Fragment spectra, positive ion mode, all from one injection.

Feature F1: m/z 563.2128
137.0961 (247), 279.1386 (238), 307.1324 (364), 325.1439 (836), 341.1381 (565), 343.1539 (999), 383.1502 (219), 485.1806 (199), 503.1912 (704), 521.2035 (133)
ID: Ion formula C28H35O12+; adduct and structure open. Eluted at 4.7 min.
Peaks:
m/z 521.2035 C26H33O11+ (C2H2O lost)
m/z 503.1912 C26H31O10+ (C2H4O2 lost)
m/z 485.1806 C26H29O9+ (C2H6O3 lost)
m/z 383.1502 C22H23O6+ (C6H12O6 lost)
m/z 343.1539 C20H23O5+
m/z 341.1381 C20H21O5+
m/z 325.1439 C20H21O4+
m/z 307.1324 C20H19O3+
m/z 279.1386 C19H19O2+
m/z 137.0961 C9H13O+

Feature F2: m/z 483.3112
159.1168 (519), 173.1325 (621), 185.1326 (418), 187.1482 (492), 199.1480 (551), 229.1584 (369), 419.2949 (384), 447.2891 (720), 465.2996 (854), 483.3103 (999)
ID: Best ion formula, uncertain: C30H43O5+. Another ion of the same compound would help confirm this. Eluted at 4.7 min.
Peaks:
m/z 483.3103 C30H43O5+ (precursor)
m/z 465.2996 C30H41O4+ (H2O lost)
m/z 447.2891 C30H39O3+ (2 H2O lost)
m/z 419.2949 C29H39O2+ (CH2O2 + H2O lost)
m/z 229.1584 C16H21O+
m/z 199.1480 C15H19+
m/z 187.1482 C14H19+
m/z 185.1326 C14H17+
m/z 173.1325 C13H17+
m/z 159.1168 C12H15+

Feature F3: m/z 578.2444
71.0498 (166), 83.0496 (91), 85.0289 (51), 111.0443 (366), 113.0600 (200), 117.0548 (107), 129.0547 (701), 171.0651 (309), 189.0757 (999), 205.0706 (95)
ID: C25H40NO14+; most likely C25H36O14 as [M+NH4]+. No structure assigned. Eluted at 4.7 min.
Peaks:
m/z 205.0706 C8H13O6+
m/z 189.0757 C8H13O5+
m/z 171.0651 C8H11O4+
m/z 129.0547 C6H9O3+
m/z 117.0548 C5H9O3+
m/z 113.0600 C6H9O2+
m/z 111.0443 C6H7O2+
m/z 85.0289 C4H5O2+
m/z 83.0496 C5H7O+
m/z 71.0498 C4H7O+

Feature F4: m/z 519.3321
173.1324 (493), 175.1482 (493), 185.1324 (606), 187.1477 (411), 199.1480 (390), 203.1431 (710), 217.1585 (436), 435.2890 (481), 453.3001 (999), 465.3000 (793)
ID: C30H47O7+; most likely C30H46O7 as [M+H]+. No structure assigned. Eluted at 4.7 min.
Peaks:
m/z 465.3000 C30H41O4+ (3 H2O lost)
m/z 453.3001 C29H41O4+ (CH6O3 lost)
m/z 435.2890 C29H39O3+ (CH8O4 lost)
m/z 217.1585 C15H21O+
m/z 203.1431 C14H19O+
m/z 199.1480 C15H19+
m/z 187.1477 C14H19+
m/z 185.1324 C14H17+
m/z 175.1482 C13H19+
m/z 173.1324 C13H17+

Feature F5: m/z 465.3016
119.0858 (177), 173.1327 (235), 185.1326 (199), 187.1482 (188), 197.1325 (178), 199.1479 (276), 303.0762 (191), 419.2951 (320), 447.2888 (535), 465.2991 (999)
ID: Ion formula C30H41O4+; adduct and structure open. Eluted at 4.7 min.
Peaks:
m/z 465.2991 C30H41O4+ (precursor)
m/z 447.2888 C30H39O3+ (H2O lost)
m/z 419.2951 C29H39O2+ (CH2O2 lost)
m/z 199.1479 C15H19+
m/z 197.1325 C15H17+
m/z 187.1482 C14H19+
m/z 185.1326 C14H17+
m/z 173.1327 C13H17+
m/z 119.0858 C9H11+

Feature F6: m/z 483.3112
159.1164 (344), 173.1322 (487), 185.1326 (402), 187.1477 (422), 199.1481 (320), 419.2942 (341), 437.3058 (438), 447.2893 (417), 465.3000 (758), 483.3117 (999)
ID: Ion formula C30H43O5+; adduct and structure open. Eluted at 4.8 min.
Peaks:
m/z 483.3117 C30H43O5+ (precursor)
m/z 465.3000 C30H41O4+ (H2O lost)
m/z 447.2893 C30H39O3+ (2 H2O lost)
m/z 437.3058 C29H41O3+ (CH2O2 lost)
m/z 419.2942 C29H39O2+ (CH2O2 + H2O lost)
m/z 199.1481 C15H19+
m/z 187.1477 C14H19+
m/z 185.1326 C14H17+
m/z 173.1322 C13H17+
m/z 159.1164 C12H15+

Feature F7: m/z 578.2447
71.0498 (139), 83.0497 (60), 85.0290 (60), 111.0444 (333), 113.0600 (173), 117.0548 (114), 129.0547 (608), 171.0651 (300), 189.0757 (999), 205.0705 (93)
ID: C25H40NO14+; most likely C25H36O14 as [M+NH4]+. No structure assigned. Eluted at 4.8 min.
Peaks:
m/z 205.0705 C8H13O6+
m/z 189.0757 C8H13O5+
m/z 171.0651 C8H11O4+
m/z 129.0547 C6H9O3+
m/z 117.0548 C5H9O3+
m/z 113.0600 C6H9O2+
m/z 111.0444 C6H7O2+
m/z 85.0290 C4H5O2+
m/z 83.0497 C5H7O+
m/z 71.0498 C4H7O+

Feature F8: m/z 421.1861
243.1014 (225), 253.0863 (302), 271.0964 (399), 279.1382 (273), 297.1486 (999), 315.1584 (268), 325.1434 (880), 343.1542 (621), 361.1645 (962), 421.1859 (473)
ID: C22H29O8+; most likely C22H28O8 as [M+H]+. No structure assigned. Eluted at 4.8 min.
Peaks:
m/z 421.1859 C22H29O8+ (precursor)
m/z 361.1645 C20H25O6+ (C2H4O2 lost)
m/z 343.1542 C20H23O5+ (C2H6O3 lost)
m/z 325.1434 C20H21O4+ (C2H8O4 lost)
m/z 315.1584 C19H23O4+ (C3H6O4 lost)
m/z 297.1486 C19H21O3+ (C3H8O5 lost)
m/z 279.1382 C19H19O2+ (C3H10O6 lost)
m/z 271.0964 C16H15O4+ (C6H14O4 lost)
m/z 243.1014 C15H15O3+ (C7H14O5 lost)

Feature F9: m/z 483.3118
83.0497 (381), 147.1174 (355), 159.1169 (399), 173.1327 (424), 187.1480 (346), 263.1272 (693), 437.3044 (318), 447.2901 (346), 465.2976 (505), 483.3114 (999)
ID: Ion formula C30H43O5+; adduct and structure open. Eluted at 4.8 min.
Peaks:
m/z 483.3114 C30H43O5+ (precursor)
m/z 447.2901 C30H39O3+ (2 H2O lost)
m/z 437.3044 C29H41O3+ (CH2O2 lost)
m/z 263.1272 C15H19O4+
m/z 187.1480 C14H19+
m/z 173.1327 C13H17+
m/z 159.1169 C12H15+
m/z 147.1174 C11H15+
m/z 83.0497 C5H7O+

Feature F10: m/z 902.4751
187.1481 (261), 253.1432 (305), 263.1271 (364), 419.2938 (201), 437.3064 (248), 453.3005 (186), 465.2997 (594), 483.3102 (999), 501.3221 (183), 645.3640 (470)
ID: C44H72NO18+; most likely C44H68O18 as [M+NH4]+. No structure assigned. Eluted at 4.8 min.
Peaks:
m/z 645.3640 C36H53O10+
m/z 501.3221 C30H45O6+
m/z 483.3102 C30H43O5+
m/z 465.2997 C30H41O4+
m/z 453.3005 C29H41O4+
m/z 437.3064 C29H41O3+
m/z 419.2938 C29H39O2+
m/z 263.1271 C15H19O4+
m/z 253.1432 C14H21O4+
m/z 187.1481 C14H19+

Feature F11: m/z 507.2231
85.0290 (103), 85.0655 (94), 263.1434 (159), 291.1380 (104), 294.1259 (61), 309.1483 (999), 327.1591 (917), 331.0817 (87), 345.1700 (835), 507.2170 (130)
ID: Ion formula C26H35O10+; adduct and structure open. Eluted at 4.8 min.
Peaks:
m/z 507.2170 C26H35O10+ (precursor)
m/z 345.1700 C20H25O5+ (C6H10O5 lost)
m/z 331.0817 C17H15O7+ (C9H20O3 lost)
m/z 327.1591 C20H23O4+ (C6H12O6 lost)
m/z 309.1483 C20H21O3+ (C6H14O7 lost)
m/z 263.1434 C19H19O+
m/z 85.0655 C5H9O+
m/z 85.0290 C4H5O2+

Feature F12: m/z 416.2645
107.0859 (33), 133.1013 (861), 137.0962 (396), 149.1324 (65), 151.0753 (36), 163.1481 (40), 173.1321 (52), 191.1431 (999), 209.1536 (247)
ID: Best ion formula, uncertain: C21H38NO7+. Eluted at 4.8 min.
Peaks:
m/z 209.1536 C13H21O2+
m/z 191.1431 C13H19O+
m/z 173.1321 C13H17+
m/z 163.1481 C12H19+
m/z 149.1324 C11H17+
m/z 137.0962 C9H13O+
m/z 133.1013 C10H13+

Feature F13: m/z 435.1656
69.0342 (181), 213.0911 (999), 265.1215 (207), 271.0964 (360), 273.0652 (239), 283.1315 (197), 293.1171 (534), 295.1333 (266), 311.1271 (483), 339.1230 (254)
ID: C22H27O9+; most likely C22H26O9 as [M+H]+. No structure assigned. Eluted at 4.9 min.
Peaks:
m/z 339.1230 C20H19O5+ (C2H8O4 lost)
m/z 311.1271 C19H19O4+ (C3H8O5 lost)
m/z 295.1333 C19H19O3+ (C3H8O6 lost)
m/z 293.1171 C19H17O3+ (C3H10O6 lost)
m/z 271.0964 C16H15O4+ (C6H12O5 lost)
m/z 213.0911 C14H13O2+
m/z 69.0342 C4H5O+

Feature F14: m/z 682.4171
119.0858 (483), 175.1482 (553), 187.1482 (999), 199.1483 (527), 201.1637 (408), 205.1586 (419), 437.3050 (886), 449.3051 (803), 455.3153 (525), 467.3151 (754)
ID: C36H60NO11+; most likely C36H56O11 as [M+NH4]+. No structure assigned. Eluted at 4.9 min.
Peaks:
m/z 455.3153 C29H43O4+
m/z 205.1586 C14H21O+
m/z 201.1637 C15H21+
m/z 199.1483 C15H19+
m/z 187.1482 C14H19+
m/z 175.1482 C13H19+
m/z 119.0858 C9H11+

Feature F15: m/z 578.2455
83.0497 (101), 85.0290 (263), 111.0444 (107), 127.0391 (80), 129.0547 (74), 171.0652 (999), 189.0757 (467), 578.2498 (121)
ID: C25H40NO14+; most likely C25H36O14 as [M+NH4]+. No structure assigned. Eluted at 4.9 min.
Peaks:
m/z 578.2498 C25H40NO14+ (precursor)
m/z 189.0757 C8H13O5+
m/z 171.0652 C8H11O4+
m/z 129.0547 C6H9O3+
m/z 127.0391 C6H7O3+
m/z 111.0444 C6H7O2+
m/z 85.0290 C4H5O2+
m/z 83.0497 C5H7O+

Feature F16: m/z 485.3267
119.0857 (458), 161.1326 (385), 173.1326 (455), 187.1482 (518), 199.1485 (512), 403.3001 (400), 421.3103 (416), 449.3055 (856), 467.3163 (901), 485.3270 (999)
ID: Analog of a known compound (C=C(C)C1CCC2(C(=O)O)CCC3(C)C(CCC4C5(C)CCC(=O)C(C)(C)C5C(O)CC43C)C12); mass difference +13.9793, +O -H2. Likely C30H44O5, observed as [M+H]+. The link is tentative. Eluted at 4.9 min.
Peaks:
m/z 485.3270 C30H45O5+ (precursor)
m/z 467.3163 C30H43O4+ (H2O lost)
m/z 449.3055 C30H41O3+ (2 H2O lost)
m/z 421.3103 C29H41O2+ (CH2O2 + H2O lost)
m/z 403.3001 C29H39O+ (CH6O4 lost)
m/z 199.1485 C15H19+
m/z 187.1482 C14H19+
m/z 173.1326 C13H17+
m/z 161.1326 C12H17+
m/z 119.0857 C9H11+

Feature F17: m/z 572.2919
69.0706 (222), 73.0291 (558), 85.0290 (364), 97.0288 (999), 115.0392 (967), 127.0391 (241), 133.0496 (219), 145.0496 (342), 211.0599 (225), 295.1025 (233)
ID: C24H46NO14+; most likely C24H42O14 as [M+NH4]+. No structure assigned. Eluted at 4.9 min.
Peaks:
m/z 295.1025 C11H19O9+
m/z 211.0599 C10H11O5+
m/z 145.0496 C6H9O4+
m/z 133.0496 C5H9O4+
m/z 127.0391 C6H7O3+
m/z 115.0392 C5H7O3+
m/z 97.0288 C5H5O2+
m/z 85.0290 C4H5O2+
m/z 73.0291 C3H5O2+
m/z 69.0706 C5H9+

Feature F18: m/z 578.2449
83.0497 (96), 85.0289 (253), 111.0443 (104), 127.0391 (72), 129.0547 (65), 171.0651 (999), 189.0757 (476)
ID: C25H40NO14+; most likely C25H36O14 as [M+NH4]+. No structure assigned. Likely class: Organooxygen compounds. Eluted at 4.9 min.
Peaks:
m/z 189.0757 C8H13O5+
m/z 171.0651 C8H11O4+
m/z 129.0547 C6H9O3+
m/z 127.0391 C6H7O3+
m/z 111.0443 C6H7O2+
m/z 85.0289 C4H5O2+
m/z 83.0497 C5H7O+

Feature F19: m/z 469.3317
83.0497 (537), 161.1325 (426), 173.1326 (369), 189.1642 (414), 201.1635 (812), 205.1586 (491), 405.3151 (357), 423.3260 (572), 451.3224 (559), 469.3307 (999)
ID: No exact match. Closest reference: Asiatic Acid, CC1CCC2(C(=O)O)CCC3(C)C(=CCC4C5(C)CC(O)C(O)C(C)(CO)C5CCC43C)C2C1C ([M+H-H2O]+ 471.3469), shifted by -2.0157 (-H2). Ion formula C30H45O4+. The link is tentative. Eluted at 4.9 min.
Peaks:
m/z 469.3307 C30H45O4+ (precursor)
m/z 451.3224 C30H43O3+ (H2O lost)
m/z 423.3260 C29H43O2+ (CH2O2 lost)
m/z 405.3151 C29H41O+ (CH2O2 + H2O lost)
m/z 205.1586 C14H21O+
m/z 201.1635 C15H21+
m/z 189.1642 C14H21+
m/z 173.1326 C13H17+
m/z 161.1325 C12H17+

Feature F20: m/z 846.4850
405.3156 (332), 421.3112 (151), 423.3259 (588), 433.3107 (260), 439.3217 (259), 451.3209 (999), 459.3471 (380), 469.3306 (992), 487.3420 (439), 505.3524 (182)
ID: C42H72NO16+; most likely C42H68O16 as [M+NH4]+. No structure assigned. Eluted at 4.9 min.
Peaks:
m/z 505.3524 C30H49O6+
m/z 487.3420 C30H47O5+
m/z 469.3306 C30H45O4+
m/z 459.3471 C29H47O4+
m/z 451.3209 C30H43O3+
m/z 439.3217 C29H43O3+
m/z 433.3107 C30H41O2+
m/z 423.3259 C29H43O2+
m/z 421.3112 C29H41O2+
m/z 405.3156 C29H41O+

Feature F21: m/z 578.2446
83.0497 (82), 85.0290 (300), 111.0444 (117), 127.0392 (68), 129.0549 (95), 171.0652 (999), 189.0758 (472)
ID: C25H40NO14+; most likely C25H36O14 as [M+NH4]+. No structure assigned. Eluted at 4.9 min.
Peaks:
m/z 189.0758 C8H13O5+
m/z 171.0652 C8H11O4+
m/z 129.0549 C6H9O3+
m/z 127.0392 C6H7O3+
m/z 111.0444 C6H7O2+
m/z 85.0290 C4H5O2+
m/z 83.0497 C5H7O+

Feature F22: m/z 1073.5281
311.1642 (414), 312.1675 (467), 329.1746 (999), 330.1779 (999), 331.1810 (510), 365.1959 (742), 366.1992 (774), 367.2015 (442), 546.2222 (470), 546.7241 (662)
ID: Unassigned. Eluted at 5.0 min.

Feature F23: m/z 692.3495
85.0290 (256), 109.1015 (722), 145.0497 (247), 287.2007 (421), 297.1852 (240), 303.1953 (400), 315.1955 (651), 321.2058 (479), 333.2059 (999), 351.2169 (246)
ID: C32H54NO15+; most likely C32H50O15 as [M+NH4]+. No structure assigned. Likely class: Prenol lipids. Eluted at 5.0 min.
Peaks:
m/z 351.2169 C20H31O5+
m/z 333.2059 C20H29O4+
m/z 321.2058 C19H29O4+
m/z 315.1955 C20H27O3+
m/z 303.1953 C19H27O3+
m/z 297.1852 C20H25O2+
m/z 287.2007 C19H27O2+
m/z 145.0497 C6H9O4+
m/z 109.1015 C8H13+
m/z 85.0290 C4H5O2+

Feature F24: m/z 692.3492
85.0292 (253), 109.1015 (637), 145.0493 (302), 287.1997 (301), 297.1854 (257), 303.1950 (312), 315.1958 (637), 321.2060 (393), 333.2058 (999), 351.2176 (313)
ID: C32H54NO15+; most likely C32H50O15 as [M+NH4]+. No structure assigned. Eluted at 5.0 min.
Peaks:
m/z 351.2176 C20H31O5+
m/z 333.2058 C20H29O4+
m/z 321.2060 C19H29O4+
m/z 315.1958 C20H27O3+
m/z 303.1950 C19H27O3+
m/z 297.1854 C20H25O2+
m/z 145.0493 C6H9O4+
m/z 109.1015 C8H13+
m/z 85.0292 C4H5O2+

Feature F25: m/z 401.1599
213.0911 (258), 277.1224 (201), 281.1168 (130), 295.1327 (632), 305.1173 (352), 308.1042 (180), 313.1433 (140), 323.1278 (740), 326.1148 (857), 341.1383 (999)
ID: C22H25O7+; most likely C22H24O7 as [M+H]+. No structure assigned. Eluted at 5.0 min.
Peaks:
m/z 341.1383 C20H21O5+ (C2H4O2 lost)
m/z 326.1148 C19H18O5+•
m/z 323.1278 C20H19O4+ (C2H6O3 lost)
m/z 313.1433 C19H21O4+ (C3H4O3 lost)
m/z 308.1042 C19H16O4+•
m/z 305.1173 C20H17O3+ (C2H8O4 lost)
m/z 295.1327 C19H19O3+ (C3H6O4 lost)
m/z 281.1168 C18H17O3+ (C4H8O4 lost)
m/z 277.1224 C19H17O2+ (C3H8O5 lost)
m/z 213.0911 C14H13O2+ (C8H12O5 lost)

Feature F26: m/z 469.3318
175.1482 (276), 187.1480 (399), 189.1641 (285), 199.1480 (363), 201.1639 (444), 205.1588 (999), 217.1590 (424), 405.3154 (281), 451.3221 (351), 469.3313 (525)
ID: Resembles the [M+H-H2O]+ spectrum of Asiatic Acid (CC1CCC2(C(=O)O)CCC3(C)C(=CCC4C5(C)CC(O)C(O)C(C)(CO)C5CCC43C)C2C1C, m/z 471.3469); the precursor differs by -H2. That gives C30H45O4+. The link is tentative. Eluted at 5.0 min.
Peaks:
m/z 469.3313 C30H45O4+ (precursor)
m/z 451.3221 C30H43O3+ (H2O lost)
m/z 405.3154 C29H41O+ (CH2O2 + H2O lost)
m/z 217.1590 C15H21O+
m/z 205.1588 C14H21O+
m/z 201.1639 C15H21+
m/z 199.1480 C15H19+
m/z 189.1641 C14H21+
m/z 187.1480 C14H19+
m/z 175.1482 C13H19+

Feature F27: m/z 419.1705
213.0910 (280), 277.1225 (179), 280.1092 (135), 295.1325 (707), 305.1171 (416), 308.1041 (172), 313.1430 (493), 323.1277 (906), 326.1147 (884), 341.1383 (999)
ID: C22H27O8+; most likely C22H26O8 as [M+H]+. No structure assigned. Eluted at 5.0 min.
Peaks:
m/z 341.1383 C20H21O5+ (C2H6O3 lost)
m/z 326.1147 C19H18O5+•
m/z 323.1277 C20H19O4+ (C2H8O4 lost)
m/z 313.1430 C19H21O4+ (C3H6O4 lost)
m/z 308.1041 C19H16O4+•
m/z 305.1171 C20H17O3+ (C2H10O5 lost)
m/z 295.1325 C19H19O3+ (C3H8O5 lost)
m/z 280.1092 C18H16O3+•
m/z 277.1225 C19H17O2+ (C3H10O6 lost)
m/z 213.0910 C14H13O2+

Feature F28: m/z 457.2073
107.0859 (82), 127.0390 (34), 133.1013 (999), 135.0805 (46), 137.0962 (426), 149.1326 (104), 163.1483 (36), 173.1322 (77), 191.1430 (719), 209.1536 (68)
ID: Ion formula C22H33O10+; adduct and structure open. Likely class: Fatty Acyls. Eluted at 5.0 min.
Peaks:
m/z 209.1536 C13H21O2+
m/z 191.1430 C13H19O+
m/z 173.1322 C13H17+
m/z 149.1326 C11H17+
m/z 137.0962 C9H13O+
m/z 135.0805 C9H11O+
m/z 133.1013 C10H13+
m/z 107.0859 C8H11+

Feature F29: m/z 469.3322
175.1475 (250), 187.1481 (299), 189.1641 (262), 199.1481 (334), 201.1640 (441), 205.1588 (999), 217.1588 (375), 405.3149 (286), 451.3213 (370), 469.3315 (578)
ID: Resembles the [M+H-H2O]+ spectrum of Asiatic Acid (CC1CCC2(C(=O)O)CCC3(C)C(=CCC4C5(C)CC(O)C(O)C(C)(CO)C5CCC43C)C2C1C, m/z 471.3469); the precursor differs by -H2. Ion formula C30H45O4+. The formula is firmer than the structure. Eluted at 5.0 min.
Peaks:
m/z 469.3315 C30H45O4+ (precursor)
m/z 451.3213 C30H43O3+ (H2O lost)
m/z 405.3149 C29H41O+ (CH2O2 + H2O lost)
m/z 217.1588 C15H21O+
m/z 205.1588 C14H21O+
m/z 201.1640 C15H21+
m/z 199.1481 C15H19+
m/z 189.1641 C14H21+
m/z 187.1481 C14H19+
m/z 175.1475 C13H19+

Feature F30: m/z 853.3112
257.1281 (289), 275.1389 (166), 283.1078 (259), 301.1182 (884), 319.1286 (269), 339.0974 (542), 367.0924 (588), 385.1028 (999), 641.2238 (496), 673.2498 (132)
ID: Unknown. Eluted at 5.0 min.

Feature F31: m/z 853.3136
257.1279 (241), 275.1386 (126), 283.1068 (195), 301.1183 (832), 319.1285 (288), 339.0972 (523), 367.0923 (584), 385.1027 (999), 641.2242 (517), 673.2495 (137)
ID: No confident match or formula. Eluted at 5.1 min.

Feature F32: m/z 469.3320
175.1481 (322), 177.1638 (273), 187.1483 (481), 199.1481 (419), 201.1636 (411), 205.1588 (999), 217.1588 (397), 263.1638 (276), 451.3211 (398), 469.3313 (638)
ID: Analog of Maslinic acid (CC1(C)CCC2(C(=O)O)CCC3(C)C(=CCC4C5(C)CC(O)C(O)C(C)(C)C5CCC43C)C2C1); mass difference -4.0313, -H4. Likely C30H44O4, observed as [M+H]+. Treat the relationship as a lead only. Eluted at 5.1 min.
Peaks:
m/z 469.3313 C30H45O4+ (precursor)
m/z 205.1588 C14H21O+
m/z 201.1636 C15H21+
m/z 199.1481 C15H19+
m/z 187.1483 C14H19+
m/z 177.1638 C13H21+
m/z 175.1481 C13H19+

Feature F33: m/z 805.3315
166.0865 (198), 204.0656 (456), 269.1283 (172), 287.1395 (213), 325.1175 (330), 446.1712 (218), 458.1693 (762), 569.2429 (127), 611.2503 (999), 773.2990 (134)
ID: Tentative: Ep-PxB-5 (C41H48N4O13, [M+H]+), C1(O)C(O)C(CO)OC(OCCc2c(Cc3[nH]c4c(c3C)C(=O)C(C(=O)OC)C4c3[nH]c(C=C4NC(=O)C(C=C)=C4C)c(C)c3CCC(=O)O)[nH]c(C=O)c2C)C1O, or a close isomer. Eluted at 5.1 min.
Peaks:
m/z 458.1693 C23H26N2O8+•
m/z 446.1712 C25H24N3O5+
m/z 325.1175 C18H17N2O4+
m/z 287.1395 C16H19N2O3+
m/z 269.1283 C16H17N2O2+
m/z 204.0656 C11H10NO3+
m/z 166.0865 C9H12NO2+

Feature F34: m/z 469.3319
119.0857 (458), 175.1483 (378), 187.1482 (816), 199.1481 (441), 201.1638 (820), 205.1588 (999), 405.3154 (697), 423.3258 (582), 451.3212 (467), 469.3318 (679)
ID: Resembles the [M+H]+ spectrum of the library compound (C=C(C)C1CCC2(C(=O)O)CCC3(C)C(CCC4C5(C)CCC(=O)C(C)(C)C5C(O)CC43C)C12, m/z 471.3469); the precursor differs by -H2. Formula C30H44O4, [M+H]+. Suggests two fewer hydrogens (one more ring or double bond). Treat the relationship as a lead only. Eluted at 5.1 min.
Peaks:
m/z 469.3318 C30H45O4+ (precursor)
m/z 451.3212 C30H43O3+ (H2O lost)
m/z 405.3154 C29H41O+ (CH2O2 + H2O lost)
m/z 205.1588 C14H21O+
m/z 201.1638 C15H21+
m/z 199.1481 C15H19+
m/z 187.1482 C14H19+
m/z 175.1483 C13H19+
m/z 119.0857 C9H11+

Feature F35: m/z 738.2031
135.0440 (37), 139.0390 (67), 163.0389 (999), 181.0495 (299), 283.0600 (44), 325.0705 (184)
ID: C36H36NO16+; most likely C36H32O16 as [M+NH4]+. No structure assigned. Eluted at 5.1 min.
Possible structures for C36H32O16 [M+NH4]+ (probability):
O=C(O)C(Cc1ccc(O)c(O)c1)OC(=O)C1C(c2ccc(O)c(O)c2)C(C(=O)OC(Cc2ccc(O)c(O)c2)C(=O)O)C1c1ccc(O)c(O)c1 7%
Sagerinic acid, O=C(O)C(Cc1ccc(O)c(O)c1)OC(=O)C1C(C(=O)OC(Cc2ccc(O)c(O)c2)C(=O)O)C(c2ccc(O)c(O)c2)C1c1ccc(O)c(O)c1 5%
O=C(CCc1ccc(O)c2c1C(C(=O)OC(Cc1ccc(O)c(O)c1)C(=O)O)C(c1ccc(O)c(O)c1)O2)OC(Cc1ccc(O)c(O)c1)C(=O)O 3%
none of these 85%
Peaks:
m/z 325.0705 C18H13O6+
m/z 283.0600 C16H11O5+
m/z 181.0495 C9H9O4+
m/z 163.0389 C9H7O3+
m/z 139.0390 C7H7O3+

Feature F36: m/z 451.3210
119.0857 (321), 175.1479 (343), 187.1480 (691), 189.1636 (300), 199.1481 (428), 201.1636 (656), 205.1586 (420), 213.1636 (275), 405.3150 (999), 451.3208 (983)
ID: Ion formula C30H43O3+; adduct and structure open. Likely class: Prenol lipids. Eluted at 5.1 min.
Peaks:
m/z 451.3208 C30H43O3+ (precursor)
m/z 405.3150 C29H41O+ (CH2O2 lost)
m/z 213.1636 C16H21+
m/z 205.1586 C14H21O+
m/z 201.1636 C15H21+
m/z 199.1481 C15H19+
m/z 189.1636 C14H21+
m/z 187.1480 C14H19+
m/z 175.1479 C13H19+
m/z 119.0857 C9H11+

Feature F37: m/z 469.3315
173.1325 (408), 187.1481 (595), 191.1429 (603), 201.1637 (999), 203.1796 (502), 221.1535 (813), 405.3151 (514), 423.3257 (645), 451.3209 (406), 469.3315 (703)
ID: Level 3: related to the [M+H-H2O]+ ion of Asiatic Acid, CC1CCC2(C(=O)O)CCC3(C)C(=CCC4C5(C)CC(O)C(O)C(C)(CO)C5CCC43C)C2C1C, with -H2 (-2.0157 Da). Ion formula C30H45O4+. The scaffold is a hypothesis. Eluted at 5.1 min.
Peaks:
m/z 469.3315 C30H45O4+ (precursor)
m/z 451.3209 C30H43O3+ (H2O lost)
m/z 423.3257 C29H43O2+ (CH2O2 lost)
m/z 405.3151 C29H41O+ (CH2O2 + H2O lost)
m/z 203.1796 C15H23+
m/z 201.1637 C15H21+
m/z 191.1429 C13H19O+
m/z 187.1481 C14H19+
m/z 173.1325 C13H17+

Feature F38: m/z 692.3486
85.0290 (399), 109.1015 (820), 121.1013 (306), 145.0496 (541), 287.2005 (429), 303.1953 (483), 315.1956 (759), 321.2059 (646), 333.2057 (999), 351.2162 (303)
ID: C32H54NO15+; most likely C32H50O15 as [M+NH4]+. No structure assigned. Eluted at 5.1 min.
Peaks:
m/z 351.2162 C20H31O5+
m/z 333.2057 C20H29O4+
m/z 321.2059 C19H29O4+
m/z 315.1956 C20H27O3+
m/z 303.1953 C19H27O3+
m/z 287.2005 C19H27O2+
m/z 145.0496 C6H9O4+
m/z 121.1013 C9H13+
m/z 109.1015 C8H13+
m/z 85.0290 C4H5O2+

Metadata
Organism or sample type: Plectranthus barbatus
Mass spectrometer: Orbitrap Fusion
Material: leaf
Setting: botanical garden, adult live plants
Title: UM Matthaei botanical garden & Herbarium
